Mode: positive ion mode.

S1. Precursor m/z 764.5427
81.0701 (16.1%) = C6H9+; 83.0856 (5.5%) = C6H11+; 85.1013 (5.1%) = C6H13+; 93.0699 (3.6%); 95.0856 (18.7%) = C7H11+; 97.1013 (3.9%); 107.0856 (3.2%); 109.1014 (9.4%) = C8H13+; 121.1012 (3.1%); 123.1169 (5.5%) = C9H15+; 337.2737 (3.6%); 575.5042 (100.0%) = C37H67O4+
-> [M+NH4]+ of PG 34:2, C40H75O10P (rule-based lipid annotation). Only the total of carbons and double bonds is known. Observed at 5.3 min.

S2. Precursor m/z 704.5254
81.0701 (19.3%) = C6H9+; 83.0857 (6.1%) = C6H11+; 85.1013 (5.5%) = C6H13+; 93.0699 (4.6%) = C7H9+; 95.0857 (20.9%) = C7H11+; 97.1011 (4.4%) = C7H13+; 109.1013 (10.7%) = C8H13+; 123.1166 (4.8%) = C9H15+; 169.0262 (6.3%) = C4H10O5P+; 184.0737 (4.5%) = C5H15NO4P+; 575.5038 (100.0%) = C37H67O4+
-> The ion is C38H75NO8P+. Observed at 5.3 min.

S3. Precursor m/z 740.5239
79.0545 (7.0%) = C6H7+; 81.0700 (35.7%) = C6H9+; 83.0857 (7.9%) = C6H11+; 91.0542 (5.7%) = C7H7+; 93.0699 (10.5%) = C7H9+; 95.0855 (30.2%) = C7H11+; 97.1012 (4.4%) = C7H13+; 105.0699 (4.3%) = C8H9+; 107.0855 (7.5%) = C8H11+; 109.1012 (14.4%) = C8H13+; 119.0855 (4.1%) = C9H11+; 121.1012 (7.8%) = C9H13+; 123.1168 (8.7%) = C9H15+; 133.1012 (5.9%) = C10H13+; 135.1168 (4.9%) = C10H15+; 137.1327 (3.4%); 147.1170 (4.1%) = C11H15+; 161.1325 (3.4%); 163.1485 (3.0%); 175.1480 (3.6%); 263.2369 (6.1%) = C18H31O+; 306.2785 (99.1%) = C20H36NO+; 337.2734 (38.6%) = C21H37O3+; 599.5037 (100.0%) = C39H67O4+
-> PE 36:4, C41H74NO8P, [M+H]+; phosphatidylethanolamine by its class-specific fragments. Sum composition; the individual chains are not resolved. Observed at 5.4 min.

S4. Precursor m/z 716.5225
81.0701 (19.8%) = C6H9+; 83.0856 (8.0%) = C6H11+; 85.1013 (5.2%) = C6H13+; 93.0699 (5.5%) = C7H9+; 95.0856 (23.6%) = C7H11+; 97.1013 (4.2%) = C7H13+; 107.0857 (3.5%); 109.1013 (12.1%) = C8H13+; 123.1168 (6.9%) = C9H15+; 239.2369 (3.8%); 263.2367 (3.6%); 306.2787 (4.2%) = C20H36NO+; 575.5037 (100.0%) = C37H67O4+
-> phosphatidylethanolamine; PE 34:2; C39H74NO8P; [M+H]+. Observed at 5.4 min.

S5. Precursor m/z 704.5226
81.0701 (19.7%) = C6H9+; 83.0855 (7.2%) = C6H11+; 85.1013 (6.3%) = C6H13+; 93.0699 (5.1%) = C7H9+; 95.0856 (19.3%) = C7H11+; 97.1013 (4.3%) = C7H13+; 109.1011 (10.4%) = C8H13+; 112.9998 (3.6%); 121.1012 (4.4%) = C9H13+; 123.1168 (5.4%) = C9H15+; 169.0262 (6.5%) = C4H10O5P+; 184.0733 (3.7%); 239.2372 (3.5%); 575.5038 (100.0%) = C37H67O4+
-> The ion is C38H75NO8P+. Class: Glycerophospholipids. Observed at 5.4 min.

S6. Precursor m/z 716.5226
81.0700 (19.4%) = C6H9+; 83.0857 (8.1%) = C6H11+; 85.1013 (5.1%) = C6H13+; 93.0701 (4.2%) = C7H9+; 95.0855 (21.1%) = C7H11+; 97.1012 (4.1%) = C7H13+; 109.1012 (11.0%) = C8H13+; 121.1011 (3.5%); 123.1168 (5.5%) = C9H15+; 263.2368 (3.0%); 306.2777 (3.9%); 575.5039 (100.0%) = C37H67O4+
-> [M+H]+ of PE 34:2, C39H74NO8P (rule-based lipid annotation). Only the total of carbons and double bonds is known. Observed at 5.5 min.

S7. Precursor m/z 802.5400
79.0545 (6.0%) = C6H7+; 81.0701 (9.1%) = C6H9+; 86.0966 (49.7%) = C5H12N+; 91.0541 (3.0%); 93.0700 (8.7%) = C7H9+; 95.0857 (10.2%) = C7H11+; 107.0857 (4.2%) = C8H11+; 109.1014 (5.7%) = C8H13+; 121.1011 (3.6%); 135.1170 (3.1%); 146.9819 (100.0%) = C2H5NaO4P+; 184.0733 (6.5%); 597.4890 (12.5%) = C39H65O4+; 619.4704 (76.8%); 743.4625 (36.2%) = C41H69NaO8P+ (loss of C3H9N); 802.5360 (32.7%) = precursor
-> Lipid PC 36:5 (C44H78NO8P, [M+Na]+); chains and positions are not fixed. Observed at 5.5 min.

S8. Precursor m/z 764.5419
81.0701 (16.3%) = C6H9+; 83.0856 (5.7%) = C6H11+; 85.1013 (5.5%) = C6H13+; 93.0700 (3.6%); 95.0856 (16.8%) = C7H11+; 97.1014 (3.3%); 109.1013 (8.9%) = C8H13+; 123.1169 (4.9%) = C9H15+; 184.0736 (5.4%); 575.5040 (100.0%) = C37H67O4+
-> Lipid: PG 34:2 (C40H75O10P, [M+NH4]+). Observed at 5.5 min.

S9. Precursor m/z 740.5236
79.0545 (6.6%) = C6H7+; 81.0701 (30.9%) = C6H9+; 83.0858 (6.4%) = C6H11+; 91.0542 (4.8%) = C7H7+; 93.0700 (10.3%) = C7H9+; 95.0856 (28.9%) = C7H11+; 97.1013 (3.7%); 105.0700 (3.8%); 107.0856 (7.5%) = C8H11+; 109.1013 (12.5%) = C8H13+; 119.0856 (4.8%) = C9H11+; 121.1013 (7.4%) = C9H13+; 123.1169 (8.1%) = C9H15+; 133.1014 (6.4%) = C10H13+; 135.1169 (4.2%) = C10H15+; 137.1329 (3.2%); 161.1330 (3.9%); 175.1487 (3.1%); 263.2368 (5.6%) = C18H31O+; 306.2787 (94.8%) = C20H36NO+; 337.2737 (30.6%) = C21H37O3+; 599.5041 (100.0%) = C39H67O4+
-> phosphatidylethanolamine; PE 36:4; C41H74NO8P; [M+H]+. Observed at 5.6 min.

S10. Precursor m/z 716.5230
79.0544 (3.8%); 81.0701 (23.3%) = C6H9+; 83.0857 (8.7%) = C6H11+; 85.1013 (7.8%) = C6H13+; 93.0699 (5.7%) = C7H9+; 95.0856 (23.8%) = C7H11+; 97.1013 (5.9%) = C7H13+; 107.0855 (4.1%) = C8H11+; 109.1013 (12.3%) = C8H13+; 121.1011 (3.6%); 123.1169 (7.4%) = C9H15+; 263.2370 (4.5%) = C18H31O+; 306.2786 (5.3%) = C20H36NO+; 575.5042 (100.0%) = C37H67O4+
-> [M+H]+ of PE 34:2, C39H74NO8P (rule-based lipid annotation). Observed at 5.6 min.

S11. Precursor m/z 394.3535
85.1015 (7.3%) = C6H13+; 89.0598 (93.2%); 107.0704 (8.7%) = C4H11O3+; 133.0861 (54.1%); 151.0968 (9.2%) = C6H15O4+; 177.1126 (9.9%); 195.1230 (100.0%) = C8H19O5+; 377.3262 (8.7%) = C21H45O5+ (loss of NH3)
-> Ion C21H48NO5+, likely [M+NH4]+ of C21H44O5; structure open. Observed at 5.6 min.
Candidates for C21H44O5 [M+NH4]+, with the chance of each: 0.13 2-[2-[2-(2-tridecoxyethoxy)ethoxy]ethoxy]ethanol, CCCCCCCCCCCCCOCCOCCOCCOCCO; 0.06 2-[2-[2-(2-tridecan-7-yloxyethoxy)ethoxy]ethoxy]ethanol, CCCCCCC(CCCCCC)OCCOCCOCCOCCO; 0.04 CCCCCCCCCCCC(C)OCCOCCOCCOCCO (in silico); 0.77 other

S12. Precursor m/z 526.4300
78.8715 (3.3%); 85.1014 (18.0%) = C6H13+; 89.0599 (100.0%); 91.9305 (4.7%); 133.0862 (77.1%); 177.1126 (19.7%); 210.1127 (5.7%) = C11H16NO3+; 238.1077 (81.9%); 271.2597 (3.9%); 312.1793 (8.1%); 327.2016 (20.1%) = C14H31O8+; 509.4066 (12.4%) = C27H57O8+ (loss of NH3)
-> Ion C27H60NO8+, likely [M+NH4]+ of C27H56O8; structure open. Observed at 5.6 min.
Candidates for C27H56O8 [M+NH4]+, with the chance of each: 0.41 CCCCCCCCCCCCCOCCOCCOCCOCCOCCOCCOCCO; 0.06 CC(C)CCCCCCCCCCOCCOCCOCCOCCOCCOCCOCCO; 0.53 other

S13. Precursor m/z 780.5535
86.0966 (21.6%) = C5H12N+; 125.0000 (5.8%); 146.9819 (25.2%) = C2H5NaO4P+; 184.0735 (100.0%); 575.5045 (3.6%); 597.4863 (14.7%); 721.4787 (8.9%) = C39H71NaO8P+ (loss of C3H9N); 780.5529 (9.8%) = precursor
-> The ion is C42H80NNaO8P+. Class: Glycerophospholipids. Observed at 5.6 min.

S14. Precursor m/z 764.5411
81.0702 (18.4%) = C6H9+; 83.0857 (6.5%) = C6H11+; 85.1013 (4.6%) = C6H13+; 95.0856 (19.0%) = C7H11+; 97.1011 (4.2%) = C7H13+; 107.0855 (3.2%); 109.1013 (10.5%) = C8H13+; 123.1172 (5.6%) = C9H15+; 184.0737 (4.5%); 236.1499 (5.3%) = C10H22NO5+; 239.2370 (3.4%); 575.5044 (100.0%) = C37H67O4+
-> Fragments are those of a phosphatidylglycerol (or its isomer BMP). Mass fits PG 34:2, C40H75O10P, as [M+NH4]+. Observed at 5.6 min.

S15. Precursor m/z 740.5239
79.0545 (4.7%) = C6H7+; 81.0701 (28.6%) = C6H9+; 83.0857 (4.2%) = C6H11+; 91.0543 (4.3%) = C7H7+; 93.0699 (5.6%) = C7H9+; 95.0856 (24.4%) = C7H11+; 105.0695 (3.4%); 107.0853 (4.6%) = C8H11+; 109.1014 (10.5%) = C8H13+; 119.0856 (3.4%); 121.1012 (6.4%) = C9H13+; 123.1171 (6.7%) = C9H15+; 133.1013 (4.7%) = C10H13+; 263.2372 (6.3%) = C18H31O+; 306.2785 (70.9%) = C20H36NO+; 337.2736 (18.6%) = C21H37O3+; 599.5041 (100.0%) = C39H67O4+
-> Level 3: PE 36:4 | C41H74NO8P | [M+H]+. Observed at 5.7 min.

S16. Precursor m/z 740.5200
79.0546 (6.5%) = C6H7+; 81.0701 (30.8%) = C6H9+; 83.0857 (7.5%) = C6H11+; 91.0543 (4.4%) = C7H7+; 93.0700 (10.2%) = C7H9+; 95.0856 (27.0%) = C7H11+; 97.1013 (4.3%) = C7H13+; 107.0856 (5.7%) = C8H11+; 109.1014 (13.3%) = C8H13+; 119.0857 (4.6%) = C9H11+; 121.1014 (8.7%) = C9H13+; 123.1170 (8.2%) = C9H15+; 133.1012 (5.6%) = C10H13+; 135.1169 (4.7%) = C10H15+; 149.1322 (4.2%) = C11H17+; 263.2348 (3.7%); 306.2787 (88.2%) = C20H36NO+; 337.2740 (22.6%) = C21H37O3+; 599.5038 (100.0%) = C39H67O4+
-> Fragments are those of a phosphatidylethanolamine. Mass fits PE 36:4, C41H74NO8P, as [M+H]+. Observed at 5.7 min.

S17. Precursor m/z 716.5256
79.0544 (3.6%); 81.0701 (18.6%) = C6H9+; 83.0858 (7.2%) = C6H11+; 85.1013 (6.3%) = C6H13+; 89.0597 (3.5%); 93.0700 (4.6%) = C7H9+; 95.0856 (19.9%) = C7H11+; 97.1012 (4.3%) = C7H13+; 109.1013 (9.2%) = C8H13+; 121.1012 (3.4%); 123.1168 (5.9%) = C9H15+; 306.2779 (3.7%); 575.5043 (100.0%) = C37H67O4+
-> [M+H]+ of PE 34:2, C39H74NO8P (rule-based lipid annotation). Sum composition; the individual chains are not resolved. Observed at 5.7 min.

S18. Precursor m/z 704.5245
81.0702 (17.9%) = C6H9+; 83.0858 (8.2%) = C6H11+; 85.1013 (6.7%) = C6H13+; 91.0542 (3.1%); 93.0698 (5.0%) = C7H9+; 95.0856 (23.8%) = C7H11+; 109.1012 (11.7%) = C8H13+; 123.1171 (7.1%) = C9H15+; 169.0266 (10.4%) = C4H10O5P+; 283.1171 (6.2%); 575.5042 (100.0%) = C37H67O4+
-> The ion is C38H75NO8P+. Observed at 5.7 min.

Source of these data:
Species: Zea mays, Bacillus subtilis
MS platform: Q-Exactive
Preparation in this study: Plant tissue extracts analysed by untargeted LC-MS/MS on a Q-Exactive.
Study design: Time-course metabolomics of sprouting corn seeds, roots and sprouts, comparing uninoculated controls with seeds treated with Bacillus subtilis (SRF) and a wild-type Bacillus strain (WT). The design samples four time points across plant tissues.
Time: time point T4
Material: root
Title: Corn Time Laps II
